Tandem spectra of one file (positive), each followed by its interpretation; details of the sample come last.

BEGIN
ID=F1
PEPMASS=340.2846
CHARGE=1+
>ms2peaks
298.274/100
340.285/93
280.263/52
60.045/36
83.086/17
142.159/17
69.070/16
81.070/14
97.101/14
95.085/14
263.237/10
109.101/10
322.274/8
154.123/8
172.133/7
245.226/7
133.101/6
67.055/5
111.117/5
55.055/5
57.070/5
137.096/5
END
Likely formula C20H37NO3 ([M+H]+, ion C20H38NO3+). Likely class: Fatty Acyls. RT 439 s.
Peak formulas, by exact mass: 55.055 C4H7+; 57.070 C4H9+; 60.045 C2H6NO+; 67.055 C5H7+; 69.070 C5H9+; 81.070 C6H9+; 83.086 C6H11+; 95.085 C7H11+; 97.101 C7H13+; 109.101 C8H13+; 111.117 C8H15+; 133.101 C10H13+; 137.096 C9H13O+; 142.159 C9H20N+; 154.123 C9H16NO+; 172.133 C9H18NO2+; 245.226 C18H29+ (loss of C2H9NO3); 263.237 C18H31O+ (loss of C2H7NO2); 280.263 C18H34NO+ (loss of C2H4O2); 298.274 C18H36NO2+ (loss of C2H2O); 322.274 C20H36NO2+ (loss of H2O); 340.285 C20H38NO3+ (precursor)

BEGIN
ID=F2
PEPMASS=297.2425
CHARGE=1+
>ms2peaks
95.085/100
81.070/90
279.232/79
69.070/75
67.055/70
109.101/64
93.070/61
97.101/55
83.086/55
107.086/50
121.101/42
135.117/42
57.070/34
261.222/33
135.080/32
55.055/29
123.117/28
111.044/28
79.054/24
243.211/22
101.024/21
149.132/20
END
Composition C18H33O3+; not identified further. RT 445 s.
Peak formulas, by exact mass: 55.055 C4H7+; 57.070 C4H9+; 67.055 C5H7+; 69.070 C5H9+; 79.054 C6H7+; 81.070 C6H9+; 83.086 C6H11+; 93.070 C7H9+; 95.085 C7H11+; 97.101 C7H13+; 101.024 C4H5O3+; 107.086 C8H11+; 109.101 C8H13+; 111.044 C6H7O2+; 123.117 C9H15+; 135.080 C9H11O+; 135.117 C10H15+; 149.132 C11H17+; 243.211 C18H27+ (loss of 3 H2O); 261.222 C18H29O+ (loss of 2 H2O); 279.232 C18H31O2+ (loss of H2O)

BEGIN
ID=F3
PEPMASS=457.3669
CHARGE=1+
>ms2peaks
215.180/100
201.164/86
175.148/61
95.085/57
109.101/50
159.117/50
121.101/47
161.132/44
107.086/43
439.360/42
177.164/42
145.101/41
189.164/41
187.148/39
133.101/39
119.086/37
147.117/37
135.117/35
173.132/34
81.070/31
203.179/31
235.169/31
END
Likely formula C30H48O3 ([M+H]+, ion C30H49O3+). Likely class: Prenol lipids. RT 440 s.
Peak formulas, by exact mass: 81.070 C6H9+; 95.085 C7H11+; 107.086 C8H11+; 109.101 C8H13+; 119.086 C9H11+; 133.101 C10H13+; 135.117 C10H15+; 145.101 C11H13+; 147.117 C11H15+; 159.117 C12H15+; 161.132 C12H17+; 173.132 C13H17+; 175.148 C13H19+; 177.164 C13H21+; 187.148 C14H19+; 189.164 C14H21+; 201.164 C15H21+; 203.179 C15H23+; 215.180 C16H23+; 235.169 C15H23O2+

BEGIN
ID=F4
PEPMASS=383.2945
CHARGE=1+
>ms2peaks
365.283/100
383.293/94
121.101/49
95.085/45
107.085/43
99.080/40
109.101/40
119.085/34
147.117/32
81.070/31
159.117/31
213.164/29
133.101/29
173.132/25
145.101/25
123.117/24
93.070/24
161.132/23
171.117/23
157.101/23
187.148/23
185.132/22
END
Composition C26H39O2+; not identified further. Likely class: Steroids and steroid derivatives. RT 437 s.
Peak formulas, by exact mass: 81.070 C6H9+; 93.070 C7H9+; 95.085 C7H11+; 99.080 C6H11O+; 107.085 C8H11+; 109.101 C8H13+; 119.085 C9H11+; 123.117 C9H15+; 133.101 C10H13+; 145.101 C11H13+; 147.117 C11H15+; 157.101 C12H13+; 159.117 C12H15+; 161.132 C12H17+; 171.117 C13H15+; 173.132 C13H17+; 185.132 C14H17+; 187.148 C14H19+; 213.164 C16H21+; 365.283 C26H37O+ (loss of H2O); 383.293 C26H39O2+ (precursor)

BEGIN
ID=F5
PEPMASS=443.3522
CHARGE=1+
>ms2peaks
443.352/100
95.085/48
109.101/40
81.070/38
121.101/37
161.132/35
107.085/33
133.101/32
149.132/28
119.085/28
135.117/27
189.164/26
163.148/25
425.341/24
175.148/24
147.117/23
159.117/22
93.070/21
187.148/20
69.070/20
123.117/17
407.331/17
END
Composition C29H47O3+; not identified further. RT 447 s.
Peak formulas, by exact mass: 69.070 C5H9+; 81.070 C6H9+; 93.070 C7H9+; 95.085 C7H11+; 107.085 C8H11+; 109.101 C8H13+; 119.085 C9H11+; 123.117 C9H15+; 133.101 C10H13+; 135.117 C10H15+; 147.117 C11H15+; 149.132 C11H17+; 159.117 C12H15+; 161.132 C12H17+; 163.148 C12H19+; 175.148 C13H19+; 187.148 C14H19+; 189.164 C14H21+; 407.331 C29H43O+ (loss of 2 H2O); 425.341 C29H45O2+ (loss of H2O); 443.352 C29H47O3+ (precursor)

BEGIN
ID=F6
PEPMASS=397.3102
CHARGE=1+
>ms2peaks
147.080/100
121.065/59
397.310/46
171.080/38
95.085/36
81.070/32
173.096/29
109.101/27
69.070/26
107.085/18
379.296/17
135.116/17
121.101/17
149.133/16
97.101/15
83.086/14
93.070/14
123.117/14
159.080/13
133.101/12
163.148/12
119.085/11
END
Likely formula C27H40O2 ([M+H]+, ion C27H41O2+). Likely class: Steroids and steroid derivatives. RT 442 s.
Peak formulas, by exact mass: 69.070 C5H9+; 81.070 C6H9+; 83.086 C6H11+; 93.070 C7H9+; 95.085 C7H11+; 97.101 C7H13+; 107.085 C8H11+; 109.101 C8H13+; 119.085 C9H11+; 121.065 C8H9O+; 123.117 C9H15+; 133.101 C10H13+; 135.116 C10H15+; 147.080 C10H11O+; 149.133 C11H17+; 159.080 C11H11O+; 163.148 C12H19+; 171.080 C12H11O+; 173.096 C12H13O+; 397.310 C27H41O2+ (precursor)
Candidates for C27H40O2 [M+H]+, with the chance of each: CC(C)C(=O)CCC(C)C1CCC2C3CCC4=CC(=O)C=CC4(C)C3CCC12C (in silico), p=0.11; not listed, p=0.89

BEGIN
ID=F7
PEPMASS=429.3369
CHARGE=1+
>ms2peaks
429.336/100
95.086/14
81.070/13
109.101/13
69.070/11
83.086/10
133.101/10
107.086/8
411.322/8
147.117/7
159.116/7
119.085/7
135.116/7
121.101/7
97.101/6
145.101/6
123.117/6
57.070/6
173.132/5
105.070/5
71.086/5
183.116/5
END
Composition C28H45O3+; not identified further. RT 446 s.
Peak formulas, by exact mass: 57.070 C4H9+; 69.070 C5H9+; 71.086 C5H11+; 81.070 C6H9+; 83.086 C6H11+; 95.086 C7H11+; 97.101 C7H13+; 105.070 C8H9+; 107.086 C8H11+; 109.101 C8H13+; 119.085 C9H11+; 123.117 C9H15+; 133.101 C10H13+; 135.116 C10H15+; 145.101 C11H13+; 147.117 C11H15+; 159.116 C12H15+; 173.132 C13H17+; 183.116 C14H15+; 429.336 C28H45O3+ (precursor)
Candidates for C28H44O3 [M+H]+, with the chance of each: Ergosterol peroxide, CC(C)C(C)C=CC(C)C1CCC2C1(C)CCC1C23C=CC2(CC(O)CCC12C)OO3, p=0.33; not listed, p=0.67

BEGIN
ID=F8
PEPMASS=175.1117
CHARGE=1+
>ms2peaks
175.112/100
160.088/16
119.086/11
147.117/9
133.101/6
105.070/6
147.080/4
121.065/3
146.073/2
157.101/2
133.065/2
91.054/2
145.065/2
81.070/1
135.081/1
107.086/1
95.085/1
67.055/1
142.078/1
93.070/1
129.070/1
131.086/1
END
Composition C12H15O+; not identified further. May be an in-source fragment. RT 448 s.
Peak formulas, by exact mass: 67.055 C5H7+; 81.070 C6H9+ (loss of C6H6O); 91.054 C7H7+ (loss of C5H8O); 93.070 C7H9+ (loss of C5H6O); 95.085 C7H11+ (loss of C5H4O); 105.070 C8H9+ (loss of C4H6O); 107.086 C8H11+ (loss of C4H4O); 119.086 C9H11+ (loss of C3H4O); 121.065 C8H9O+ (loss of C4H6); 129.070 C10H9+ (loss of C2H6O); 131.086 C10H11+ (loss of C2H4O); 133.065 C9H9O+ (loss of C3H6); 133.101 C10H13+ (loss of C2H2O); 135.081 C9H11O+ (loss of C3H4); 145.065 C10H9O+ (loss of C2H6); 146.073 C10H10O+•; 147.080 C10H11O+ (loss of C2H4); 147.117 C11H15+ (loss of CO); 157.101 C12H13+ (loss of H2O); 160.088 C11H12O+•; 175.112 C12H15O+ (precursor)

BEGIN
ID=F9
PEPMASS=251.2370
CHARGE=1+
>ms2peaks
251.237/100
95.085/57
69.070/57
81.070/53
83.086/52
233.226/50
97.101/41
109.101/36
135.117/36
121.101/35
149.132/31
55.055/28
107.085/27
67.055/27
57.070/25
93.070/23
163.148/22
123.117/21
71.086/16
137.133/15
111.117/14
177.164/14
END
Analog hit: FA 18:1 | [M+H-H2O]+ | delta -14.0157 | -CH2. That gives C17H31O+. RT 446 s.
Peak formulas, by exact mass: 55.055 C4H7+; 57.070 C4H9+; 67.055 C5H7+; 69.070 C5H9+; 71.086 C5H11+; 81.070 C6H9+; 83.086 C6H11+; 93.070 C7H9+; 95.085 C7H11+; 97.101 C7H13+; 107.085 C8H11+; 109.101 C8H13+; 111.117 C8H15+; 123.117 C9H15+; 135.117 C10H15+; 137.133 C10H17+; 149.132 C11H17+; 163.148 C12H19+ (loss of C5H12O); 177.164 C13H21+ (loss of C4H10O); 233.226 C17H29+ (loss of H2O); 251.237 C17H31O+ (precursor)

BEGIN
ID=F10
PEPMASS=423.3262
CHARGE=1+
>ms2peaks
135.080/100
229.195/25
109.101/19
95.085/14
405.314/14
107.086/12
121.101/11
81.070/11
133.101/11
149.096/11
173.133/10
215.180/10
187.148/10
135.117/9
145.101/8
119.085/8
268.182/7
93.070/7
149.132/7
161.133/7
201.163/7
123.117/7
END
Composition C29H43O2+; not identified further. RT 438 s.
Peak formulas, by exact mass: 81.070 C6H9+; 93.070 C7H9+; 95.085 C7H11+; 107.086 C8H11+; 109.101 C8H13+; 119.085 C9H11+; 123.117 C9H15+; 133.101 C10H13+; 135.080 C9H11O+; 135.117 C10H15+; 145.101 C11H13+; 149.096 C10H13O+; 149.132 C11H17+; 161.133 C12H17+; 173.133 C13H17+; 187.148 C14H19+; 201.163 C15H21+; 215.180 C16H23+; 229.195 C17H25+; 405.314 C29H41O+ (loss of H2O)

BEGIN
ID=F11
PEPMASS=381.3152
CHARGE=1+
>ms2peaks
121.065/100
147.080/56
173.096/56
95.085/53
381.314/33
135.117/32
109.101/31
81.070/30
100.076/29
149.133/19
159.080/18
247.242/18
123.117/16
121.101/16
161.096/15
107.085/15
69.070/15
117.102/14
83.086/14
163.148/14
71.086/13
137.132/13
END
Composition C27H41O+; not identified further. Likely class: Steroids and steroid derivatives. RT 449 s.
Peak formulas, by exact mass: 69.070 C5H9+; 71.086 C5H11+; 81.070 C6H9+; 83.086 C6H11+; 95.085 C7H11+; 107.085 C8H11+; 109.101 C8H13+; 121.065 C8H9O+; 123.117 C9H15+; 135.117 C10H15+; 137.132 C10H17+; 147.080 C10H11O+; 149.133 C11H17+; 159.080 C11H11O+; 161.096 C11H13O+; 163.148 C12H19+; 173.096 C12H13O+; 247.242 C18H31+; 381.314 C27H41O+ (precursor)

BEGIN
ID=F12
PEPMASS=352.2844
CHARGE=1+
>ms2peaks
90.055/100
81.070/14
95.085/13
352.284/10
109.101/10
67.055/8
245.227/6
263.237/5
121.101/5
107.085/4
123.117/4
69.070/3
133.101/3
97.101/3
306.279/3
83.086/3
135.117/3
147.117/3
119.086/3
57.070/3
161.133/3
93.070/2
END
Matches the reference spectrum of FA 18:2 amide of alanine: C21H37NO3, ion [M+H]+. (N-acyl amide). RT 437 s.
Peak formulas, by exact mass: 57.070 C4H9+; 67.055 C5H7+; 69.070 C5H9+; 81.070 C6H9+; 83.086 C6H11+; 90.055 C3H8NO2+; 93.070 C7H9+; 95.085 C7H11+; 97.101 C7H13+; 107.085 C8H11+; 109.101 C8H13+; 119.086 C9H11+; 123.117 C9H15+; 133.101 C10H13+; 135.117 C10H15+; 147.117 C11H15+; 161.133 C12H17+; 245.227 C18H29+; 263.237 C18H31O+ (loss of C3H7NO2); 352.284 C21H38NO3+ (precursor)

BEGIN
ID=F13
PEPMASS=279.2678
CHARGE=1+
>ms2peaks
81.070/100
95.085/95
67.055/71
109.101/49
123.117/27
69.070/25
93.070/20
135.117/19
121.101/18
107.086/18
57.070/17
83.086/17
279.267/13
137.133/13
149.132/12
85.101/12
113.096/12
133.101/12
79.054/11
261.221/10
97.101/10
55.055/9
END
Composition C19H35O+; not identified further. RT 453 s.
Peak formulas, by exact mass: 55.055 C4H7+; 57.070 C4H9+; 67.055 C5H7+; 69.070 C5H9+; 79.054 C6H7+; 81.070 C6H9+; 83.086 C6H11+; 85.101 C6H13+; 93.070 C7H9+; 95.085 C7H11+; 97.101 C7H13+; 107.086 C8H11+; 109.101 C8H13+; 113.096 C7H13O+; 123.117 C9H15+; 133.101 C10H13+; 135.117 C10H15+; 137.133 C10H17+; 149.132 C11H17+; 279.267 C19H35O+ (precursor)

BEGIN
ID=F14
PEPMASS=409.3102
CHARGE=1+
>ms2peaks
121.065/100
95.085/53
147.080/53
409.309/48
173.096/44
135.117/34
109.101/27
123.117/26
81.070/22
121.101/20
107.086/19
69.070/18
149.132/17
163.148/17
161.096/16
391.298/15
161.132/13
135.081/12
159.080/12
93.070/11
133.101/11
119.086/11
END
Ion formula probably C28H41O2+. RT 448 s.
Peak formulas, by exact mass: 69.070 C5H9+; 81.070 C6H9+; 93.070 C7H9+; 95.085 C7H11+; 107.086 C8H11+; 109.101 C8H13+; 119.086 C9H11+; 121.065 C8H9O+; 123.117 C9H15+; 133.101 C10H13+; 135.081 C9H11O+; 135.117 C10H15+; 147.080 C10H11O+; 149.132 C11H17+; 159.080 C11H11O+; 161.096 C11H13O+; 161.132 C12H17+; 163.148 C12H19+; 173.096 C12H13O+; 391.298 C28H39O+ (loss of H2O); 409.309 C28H41O2+ (precursor)

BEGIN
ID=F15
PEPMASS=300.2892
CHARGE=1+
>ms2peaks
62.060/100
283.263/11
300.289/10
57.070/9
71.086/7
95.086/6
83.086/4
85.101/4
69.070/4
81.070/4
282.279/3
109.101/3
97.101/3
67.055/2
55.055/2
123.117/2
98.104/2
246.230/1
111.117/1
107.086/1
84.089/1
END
C18H37NO2, seen as [M+H]+. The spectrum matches Palmitoylethanolamide, CCCCCCCCCCCCCCCC(=O)NCCO (MSI level 2). Chain, branch and double-bond positions are not determined. Compound class: Organic acids and derivatives / Carboximidic acids and derivatives. RT 439 s.
Peak formulas, by exact mass: 55.055 C4H7+; 57.070 C4H9+; 62.060 C2H8NO+; 67.055 C5H7+; 69.070 C5H9+; 71.086 C5H11+; 81.070 C6H9+; 83.086 C6H11+; 85.101 C6H13+; 95.086 C7H11+; 97.101 C7H13+; 109.101 C8H13+; 123.117 C9H15+; 282.279 C18H36NO+ (loss of H2O); 283.263 C18H35O2+ (loss of NH3); 300.289 C18H38NO2+ (precursor)

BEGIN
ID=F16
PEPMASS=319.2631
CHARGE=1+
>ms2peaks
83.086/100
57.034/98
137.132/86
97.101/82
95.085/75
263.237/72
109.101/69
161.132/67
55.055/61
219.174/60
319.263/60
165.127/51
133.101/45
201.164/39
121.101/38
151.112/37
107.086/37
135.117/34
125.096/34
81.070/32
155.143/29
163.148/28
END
Composition C21H35O2+; not identified further. RT 447 s.
Peak formulas, by exact mass: 55.055 C4H7+; 57.034 C3H5O+; 81.070 C6H9+; 83.086 C6H11+; 95.085 C7H11+; 97.101 C7H13+; 107.086 C8H11+; 109.101 C8H13+; 125.096 C8H13O+; 133.101 C10H13+; 135.117 C10H15+; 137.132 C10H17+; 151.112 C10H15O+; 155.143 C10H19O+; 161.132 C12H17+; 163.148 C12H19+; 165.127 C11H17O+; 201.164 C15H21+; 219.174 C15H23O+; 263.237 C18H31O+ (loss of C3H4O); 319.263 C21H35O2+ (precursor)

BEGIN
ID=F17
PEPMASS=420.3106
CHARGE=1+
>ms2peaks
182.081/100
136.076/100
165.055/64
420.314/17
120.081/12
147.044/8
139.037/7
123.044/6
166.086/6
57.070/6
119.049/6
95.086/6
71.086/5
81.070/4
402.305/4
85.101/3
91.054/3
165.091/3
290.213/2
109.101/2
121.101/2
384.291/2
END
Level 2: Tyr-C16:0 | C25H41NO4 | [M+H]+ | O=C(CCCCCCCCCCCCCCC)NC(Cc1ccc(O)cc1)C(=O)O Chain isomers are possible. Class: Organic acids and derivatives > Carboxylic acids and derivatives. RT 444 s.
Peak formulas, by exact mass: 57.070 C4H9+; 71.086 C5H11+; 81.070 C6H9+; 85.101 C6H13+; 91.054 C7H7+; 95.086 C7H11+; 109.101 C8H13+; 119.049 C8H7O+; 123.044 C7H7O2+; 136.076 C8H10NO+; 147.044 C9H7O2+; 165.055 C9H9O3+; 182.081 C9H12NO3+; 420.314 C25H42NO4+ (precursor)

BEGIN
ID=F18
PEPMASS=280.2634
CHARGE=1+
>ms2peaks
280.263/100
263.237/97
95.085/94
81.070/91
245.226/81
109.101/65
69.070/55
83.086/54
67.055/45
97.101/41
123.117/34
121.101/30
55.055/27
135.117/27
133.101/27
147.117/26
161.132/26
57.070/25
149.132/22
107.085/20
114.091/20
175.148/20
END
Composition C18H34NO+; not identified further. Likely class: Fatty Acyls. RT 441 s.
Peak formulas, by exact mass: 55.055 C4H7+; 57.070 C4H9+; 67.055 C5H7+; 69.070 C5H9+; 81.070 C6H9+; 83.086 C6H11+; 95.085 C7H11+; 97.101 C7H13+; 107.085 C8H11+; 109.101 C8H13+; 114.091 C6H12NO+; 123.117 C9H15+; 133.101 C10H13+; 135.117 C10H15+; 147.117 C11H15+; 149.132 C11H17+; 245.226 C18H29+ (loss of H2O + NH3); 263.237 C18H31O+ (loss of NH3); 280.263 C18H34NO+ (precursor)

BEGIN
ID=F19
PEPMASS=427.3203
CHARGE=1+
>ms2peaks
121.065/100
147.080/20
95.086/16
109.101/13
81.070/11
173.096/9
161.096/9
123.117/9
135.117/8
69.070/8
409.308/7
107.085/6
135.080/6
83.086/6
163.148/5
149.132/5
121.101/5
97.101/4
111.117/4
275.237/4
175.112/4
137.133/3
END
Likely formula C28H42O3 ([M+H]+, ion C28H43O3+). Likely class: Steroids and steroid derivatives. RT 448 s.
Peak formulas, by exact mass: 69.070 C5H9+; 81.070 C6H9+; 83.086 C6H11+; 95.086 C7H11+; 107.085 C8H11+; 109.101 C8H13+; 121.065 C8H9O+; 123.117 C9H15+; 135.080 C9H11O+; 135.117 C10H15+; 147.080 C10H11O+; 149.132 C11H17+; 161.096 C11H13O+; 163.148 C12H19+; 173.096 C12H13O+
Candidates for C28H42O3 [M+H]+, with the chance of each: 3-oxo-cholest-1,4-dien-26-oic acid, CC(CCCC(C)C1CCC2C3CCC4=CC(=O)C=CC4(C)C3CC(C)C12C)C(=O)O, p=0.24; CC(CCC(C)C1CCC2C3CCC4=CC(=O)C=CC4(C)C3CCC12C)C(C)C(=O)O (in silico), p=0.03; not listed, p=0.73

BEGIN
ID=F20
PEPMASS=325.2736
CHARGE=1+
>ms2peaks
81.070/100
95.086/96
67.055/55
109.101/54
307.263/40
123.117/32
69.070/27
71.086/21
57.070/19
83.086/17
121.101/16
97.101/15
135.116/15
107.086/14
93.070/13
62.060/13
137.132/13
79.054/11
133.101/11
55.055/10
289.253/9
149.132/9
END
Composition C20H37O3+; not identified further. RT 450 s.
Peak formulas, by exact mass: 55.055 C4H7+; 57.070 C4H9+; 67.055 C5H7+; 69.070 C5H9+; 71.086 C5H11+; 79.054 C6H7+; 81.070 C6H9+; 83.086 C6H11+; 93.070 C7H9+; 95.086 C7H11+; 97.101 C7H13+; 107.086 C8H11+; 109.101 C8H13+; 123.117 C9H15+; 133.101 C10H13+; 135.116 C10H15+; 137.132 C10H17+; 149.132 C11H17+; 289.253 C20H33O+ (loss of 2 H2O); 307.263 C20H35O2+ (loss of H2O)

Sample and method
Source given for the study: environmental samples
Instrument: Q Exactive
Method: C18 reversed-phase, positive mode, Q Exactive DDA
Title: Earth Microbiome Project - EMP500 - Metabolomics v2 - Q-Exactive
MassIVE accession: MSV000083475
